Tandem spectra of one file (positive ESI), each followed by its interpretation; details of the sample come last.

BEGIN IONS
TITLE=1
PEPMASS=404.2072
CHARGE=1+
387.1802 100 C22H27O6+ loss of NH3
105.0704 45 C8H9+
121.0648 38 C8H9O+
267.1223 21 C14H19O5+
404.2084 21 precursor
147.0648 8 C6H11O4+
129.0536 6 C6H9O3+
69.0354 5
93.0703 4
281.1015 3
END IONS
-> C22H30NO6+; most likely C22H26O6 as [M+NH4]+. No structure assigned. Eluted at 31 s.
Possible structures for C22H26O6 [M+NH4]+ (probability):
Cc1ccc(C2OC3COC(c4ccc(C)cc4)OC3C(C(O)CO)O2)cc1, p=0.47
Cc1cccc(C2OC3COC(c4cccc(C)c4)OC3C(C(O)CO)O2)c1, p=0.06
Cc1ccccc1C1OC2COC(c3ccccc3C)OC2C(C(O)CO)O1, p=0.05
Cc1ccc(C2OCC(C3OC(c4ccc(C)cc4)OC3C(O)CO)O2)cc1, p=0.04
other, p=0.38

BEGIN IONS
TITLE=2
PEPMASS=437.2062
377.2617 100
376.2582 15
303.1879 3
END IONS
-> Not annotated. Eluted at 38 s.

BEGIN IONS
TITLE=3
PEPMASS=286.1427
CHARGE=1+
286.1435 100 precursor
201.0537 70 C12H9O3+ (*C(=O)C=CC=Cc1ccc2c(c1)OCO2)
115.0542 17 C9H7+
135.0431 15 C8H7O2+
143.0490 13 C10H7O+
171.0431 9 C11H7O2+
173.0584 5 C11H9O2+ (*C=CC=Cc1ccc2c(c1)OCO2)
159.0421 3
251.2027 2
209.1173 2
END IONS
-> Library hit: Piperine; C17H19NO3; [M+H]+; C1CCN(C(=O)C=CC=Cc2ccc3c(c2)OCO3)CC1. No standard was run, so an isomer is possible. Class: Alkaloids and derivatives. Eluted at 40 s.

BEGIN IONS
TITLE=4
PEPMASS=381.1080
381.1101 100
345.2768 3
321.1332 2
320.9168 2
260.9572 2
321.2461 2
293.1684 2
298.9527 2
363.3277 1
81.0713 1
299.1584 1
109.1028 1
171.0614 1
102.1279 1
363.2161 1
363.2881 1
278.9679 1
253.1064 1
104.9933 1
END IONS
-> Not annotated. Eluted at 56 s.

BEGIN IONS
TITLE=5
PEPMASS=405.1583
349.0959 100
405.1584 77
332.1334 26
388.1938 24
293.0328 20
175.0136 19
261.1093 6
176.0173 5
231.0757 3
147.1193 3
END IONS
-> Not annotated. Eluted at 59 s.

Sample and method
Species: Homo sapiens
Preparation in this study: Serum lipid extraction.
Study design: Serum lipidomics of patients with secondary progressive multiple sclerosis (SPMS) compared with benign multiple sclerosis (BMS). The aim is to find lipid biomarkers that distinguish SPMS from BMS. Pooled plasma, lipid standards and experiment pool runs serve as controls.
Clinical group: benign multiple sclerosis
Material: serum
Method: LC-QTOF positive mode
Data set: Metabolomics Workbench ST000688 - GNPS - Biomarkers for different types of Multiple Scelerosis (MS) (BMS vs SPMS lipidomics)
Keywords: Metabolomics Workbench, ST000688, MS analysis
